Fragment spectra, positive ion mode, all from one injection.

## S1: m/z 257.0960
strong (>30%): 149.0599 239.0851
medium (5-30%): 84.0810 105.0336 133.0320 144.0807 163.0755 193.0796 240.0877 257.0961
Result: Ion formula C11H17N2O3S+; adduct and structure open. It comes off at 1.0 min.

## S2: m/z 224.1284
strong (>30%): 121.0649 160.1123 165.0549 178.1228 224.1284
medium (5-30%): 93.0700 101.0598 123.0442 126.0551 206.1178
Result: Ion formula C12H18NO3+; adduct and structure open. Likely class: Carboxylic acids and derivatives. It comes off at 0.7 min.

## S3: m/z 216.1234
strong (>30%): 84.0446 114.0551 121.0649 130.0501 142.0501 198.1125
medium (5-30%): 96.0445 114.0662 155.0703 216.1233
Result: Likely formula C10H17NO4 ([M+H]+, ion C10H18NO4+). It comes off at 0.9 min.
Possible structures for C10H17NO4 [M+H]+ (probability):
  CC(C)(O)CCN1C(=O)CCC1C(=O)O, p=42%
  none of these, p=58%

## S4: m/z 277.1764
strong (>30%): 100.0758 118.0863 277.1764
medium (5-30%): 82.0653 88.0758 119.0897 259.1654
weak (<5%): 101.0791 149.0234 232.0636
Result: Likely formula C12H24N2O5 ([M+H]+, ion C12H25N2O5+). Likely class: Carboxylic acids and derivatives. It comes off at 0.8 min.

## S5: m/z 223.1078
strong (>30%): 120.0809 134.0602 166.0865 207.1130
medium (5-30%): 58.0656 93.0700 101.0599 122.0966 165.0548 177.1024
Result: Tentative: Glycyl-L-phenylalanine (C11H14N2O3, [M+H]+), NCC(=O)NC(Cc1ccccc1)C(=O)O, or a close isomer. Compound class: Organic acids and derivatives > Carboxylic acids and derivatives. It comes off at 0.9 min.

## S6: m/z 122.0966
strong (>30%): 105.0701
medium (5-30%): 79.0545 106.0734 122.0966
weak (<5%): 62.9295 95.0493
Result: Ion formula C8H12N+; adduct and structure open. Likely class: Benzene and substituted derivatives. It comes off at 0.7 min.

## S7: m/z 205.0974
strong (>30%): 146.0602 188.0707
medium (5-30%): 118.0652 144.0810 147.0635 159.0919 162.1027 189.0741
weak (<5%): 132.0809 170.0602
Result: C11H12N2O2, seen as [M+H]+. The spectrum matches Tryptophan, NC(Cc1c[nH]c2ccccc12)C(=O)O (MSI level 2). Could also be O=C(O)CNCc1c[nH]c2ccccc12. Belongs to Organoheterocyclic compounds > Indoles and derivatives. It comes off at 1.0 min.

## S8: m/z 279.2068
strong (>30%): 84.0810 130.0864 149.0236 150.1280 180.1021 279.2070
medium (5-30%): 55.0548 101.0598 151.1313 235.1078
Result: Ion formula C16H27N2O2+; adduct and structure open. Likely class: Carboxylic acids and derivatives. It comes off at 1.0 min.

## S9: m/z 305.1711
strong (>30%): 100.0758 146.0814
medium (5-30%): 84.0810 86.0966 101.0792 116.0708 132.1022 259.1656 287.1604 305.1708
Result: Likely formula C13H24N2O6 ([M+H]+, ion C13H25N2O6+). Likely class: Carboxylic acids and derivatives. It comes off at 1.0 min.
Possible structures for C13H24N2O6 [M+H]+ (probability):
  CCC(C)C(NC(=O)C(NC(C)C(=O)O)C(C)O)C(=O)O (in silico), p=5%
  CCC(C)C(NC(=O)C(C)NC(C(=O)O)C(C)O)C(=O)O (in silico), p=5%
  none of these, p=90%

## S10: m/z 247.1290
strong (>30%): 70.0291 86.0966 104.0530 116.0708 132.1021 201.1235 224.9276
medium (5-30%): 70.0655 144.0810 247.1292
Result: Likely formula C10H18N2O5 ([M+H]+, ion C10H19N2O5+). It comes off at 0.7 min.
Possible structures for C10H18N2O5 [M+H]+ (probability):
  Asp-Ile, CCC(C)C(NC(=O)C(N)CC(=O)O)C(=O)O, p=10%
  aspartylleucine, CC(C)CC(NC(=O)C(N)CC(=O)O)C(=O)O, p=6%
  none of these, p=84%

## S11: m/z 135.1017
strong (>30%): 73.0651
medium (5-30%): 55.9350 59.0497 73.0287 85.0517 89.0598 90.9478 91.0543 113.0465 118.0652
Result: Likely formula C6H14O3 ([M+H]+, ion C6H15O3+). Likely class: Organooxygen compounds. It comes off at 0.8 min.

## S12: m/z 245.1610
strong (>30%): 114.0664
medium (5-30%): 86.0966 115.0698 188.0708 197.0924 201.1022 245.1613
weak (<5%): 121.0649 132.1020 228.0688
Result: Likely formula C10H20N4O3 ([M+H]+, ion C10H21N4O3+). Likely class: Carboxylic acids and derivatives. It comes off at 1.0 min.
Possible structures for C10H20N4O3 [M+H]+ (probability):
  CCC(C)C(NC(=O)CN(C)C(=N)N)C(=O)O, p=15%
  CC(C)CC(NC(=O)CN(C)C(=N)N)C(=O)O, p=11%
  none of these, p=74%

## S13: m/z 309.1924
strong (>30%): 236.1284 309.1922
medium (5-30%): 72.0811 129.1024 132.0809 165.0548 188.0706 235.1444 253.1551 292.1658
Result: Ion formula probably C15H25N4O3+. This ion alone may not settle the call. It comes off at 0.9 min.

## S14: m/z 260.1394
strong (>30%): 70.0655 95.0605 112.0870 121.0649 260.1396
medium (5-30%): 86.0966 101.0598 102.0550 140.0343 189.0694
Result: Likely formula C14H17N3O2 ([M+H]+, ion C14H18N3O2+). It comes off at 0.7 min.
Possible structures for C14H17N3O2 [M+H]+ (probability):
  O=C(CCc1ccccc1O)NCCc1cnc[nH]1, p=19%
  none of these, p=81%

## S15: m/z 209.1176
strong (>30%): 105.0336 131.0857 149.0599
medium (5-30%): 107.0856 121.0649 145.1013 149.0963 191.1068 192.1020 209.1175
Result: Ion formula C12H17O3+; adduct and structure open. It comes off at 0.9 min.

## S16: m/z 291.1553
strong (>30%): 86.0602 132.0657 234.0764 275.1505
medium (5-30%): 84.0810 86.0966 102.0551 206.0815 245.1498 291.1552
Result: Likely formula C12H22N2O6 ([M+H]+, ion C12H23N2O6+). Likely class: Carboxylic acids and derivatives. It comes off at 0.8 min.

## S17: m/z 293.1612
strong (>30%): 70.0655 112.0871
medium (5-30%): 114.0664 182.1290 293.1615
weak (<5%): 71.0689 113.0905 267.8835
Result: Ion formula probably C14H21N4O3+. It comes off at 1.0 min.

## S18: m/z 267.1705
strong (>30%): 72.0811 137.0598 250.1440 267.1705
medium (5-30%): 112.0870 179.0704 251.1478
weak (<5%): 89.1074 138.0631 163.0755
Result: Ion formula C14H23N2O3+; adduct and structure open. Likely class: Phenols. It comes off at 0.9 min.

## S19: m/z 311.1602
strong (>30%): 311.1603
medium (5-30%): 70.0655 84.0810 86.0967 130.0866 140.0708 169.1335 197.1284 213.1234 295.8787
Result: Ion formula probably C15H23N2O5+. It comes off at 0.9 min.

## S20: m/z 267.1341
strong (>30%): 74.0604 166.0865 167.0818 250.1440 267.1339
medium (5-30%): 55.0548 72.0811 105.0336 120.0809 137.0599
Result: C13H18N2O4, [M+H]+: H-Thr-Phe-OH or an isomer (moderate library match). C(N)(C(=O)NC(Cc1ccccc1)C(=O)O)C(C)O. (Organic acids and derivatives / Carboxylic acids and derivatives). It comes off at 1.0 min.

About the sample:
Species: Mus musculus
Acquired on: Q Exactive
Method: C18 positive mode DDA Q Exactive
Material: feces
Title: Maternal Infant Mouse Antibiotics
